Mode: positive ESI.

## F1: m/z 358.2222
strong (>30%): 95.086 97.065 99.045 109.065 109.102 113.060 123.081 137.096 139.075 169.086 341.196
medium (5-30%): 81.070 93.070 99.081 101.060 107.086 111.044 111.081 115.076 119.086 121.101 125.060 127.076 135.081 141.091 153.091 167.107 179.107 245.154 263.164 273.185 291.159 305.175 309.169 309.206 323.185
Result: Main product ions: 169.086 C9H13O3+, 113.060 C6H9O2+, 109.065 C7H9O+, 99.045 C5H7O2+, 97.065 C6H9O+, 95.086 C7H11+. Likely formula C18H28O6 ([M+NH4]+, ion C18H32NO6+). Retention 494 s.

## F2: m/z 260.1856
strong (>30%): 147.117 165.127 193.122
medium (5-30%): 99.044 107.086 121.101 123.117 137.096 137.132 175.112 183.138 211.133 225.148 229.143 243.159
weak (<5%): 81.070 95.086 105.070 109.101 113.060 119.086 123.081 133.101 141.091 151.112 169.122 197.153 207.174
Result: Assigned ions: 193.122 C12H17O2+, 165.127 C11H17O+, 147.117 C11H15+. Likely formula C13H22O4 ([M+NH4]+, ion C13H26NO4+). Retention 494 s.

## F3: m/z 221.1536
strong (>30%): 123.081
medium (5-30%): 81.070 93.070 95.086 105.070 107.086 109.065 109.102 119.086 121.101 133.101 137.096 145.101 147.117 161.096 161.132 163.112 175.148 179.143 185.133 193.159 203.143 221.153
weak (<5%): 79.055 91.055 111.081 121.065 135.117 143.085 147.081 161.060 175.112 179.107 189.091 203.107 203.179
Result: Main product ions: 175.148 C13H19+, 107.086 C8H11+. Ion formula C14H21O2+; adduct and structure open. Retention 494 s.

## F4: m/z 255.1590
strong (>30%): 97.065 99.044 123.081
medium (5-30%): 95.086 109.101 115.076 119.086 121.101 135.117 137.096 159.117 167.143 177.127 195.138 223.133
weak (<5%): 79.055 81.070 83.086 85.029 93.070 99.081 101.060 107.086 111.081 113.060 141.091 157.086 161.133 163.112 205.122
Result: Fragments: 223.133 C13H19O3+, 177.127 C12H17O+, 109.101 C8H13+, 99.044 C5H7O2+, 97.065 C6H9O+, 95.086 C7H11+. Ion formula C14H23O4+; adduct and structure open. Retention 495 s.

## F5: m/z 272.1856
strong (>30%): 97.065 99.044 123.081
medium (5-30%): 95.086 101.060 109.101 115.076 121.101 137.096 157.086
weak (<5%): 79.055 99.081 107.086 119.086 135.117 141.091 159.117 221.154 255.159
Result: Fragments: 157.086 C8H13O3+, 99.044 C5H7O2+, 97.065 C6H9O+, 95.086 C7H11+. Ion formula C14H26NO4+; adduct and structure open. Retention 496 s.

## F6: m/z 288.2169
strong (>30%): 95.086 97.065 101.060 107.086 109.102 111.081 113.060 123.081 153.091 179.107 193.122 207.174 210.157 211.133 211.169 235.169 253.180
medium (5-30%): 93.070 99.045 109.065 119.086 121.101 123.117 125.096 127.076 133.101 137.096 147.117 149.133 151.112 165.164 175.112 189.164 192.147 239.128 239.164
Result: Assigned ions: 253.180 C15H25O3+, 113.060 C6H9O2+, 111.081 C7H11O+, 101.060 C5H9O2+. Likely formula C15H26O4 ([M+NH4]+, ion C15H30NO4+). Retention 497 s.

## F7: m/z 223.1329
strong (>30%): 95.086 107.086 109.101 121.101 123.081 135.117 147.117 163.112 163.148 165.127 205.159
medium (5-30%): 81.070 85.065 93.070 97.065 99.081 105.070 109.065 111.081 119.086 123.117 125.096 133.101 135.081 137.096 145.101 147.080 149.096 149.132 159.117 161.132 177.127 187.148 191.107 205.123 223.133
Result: Fragment formulas: 163.112 C11H15O+, 109.101 C8H13+, 107.086 C8H11+. Ion formula C13H19O3+; adduct and structure open. Retention 497 s.

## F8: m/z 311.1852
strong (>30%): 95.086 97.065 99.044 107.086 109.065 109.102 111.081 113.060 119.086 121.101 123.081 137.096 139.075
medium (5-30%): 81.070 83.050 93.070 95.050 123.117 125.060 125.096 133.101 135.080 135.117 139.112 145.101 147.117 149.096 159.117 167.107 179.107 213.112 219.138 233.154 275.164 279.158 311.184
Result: Assigned ions: 97.065 C6H9O+, 95.086 C7H11+. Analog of Walleminone (C=C1CC(O)C(O)C(C)C(=O)CC2C1CC2(C)C); mass difference +58.0055, +C2H2O2. (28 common, 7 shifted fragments) That gives C17H26O5 ([M+H]+). The link is tentative. Retention 497 s.

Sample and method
Source given for the study: environmental samples
Mass spectrometer: Q Exactive
Extract: solid-phase extraction, PPL cartridge
Material: seawater dissolved organic matter
Setting: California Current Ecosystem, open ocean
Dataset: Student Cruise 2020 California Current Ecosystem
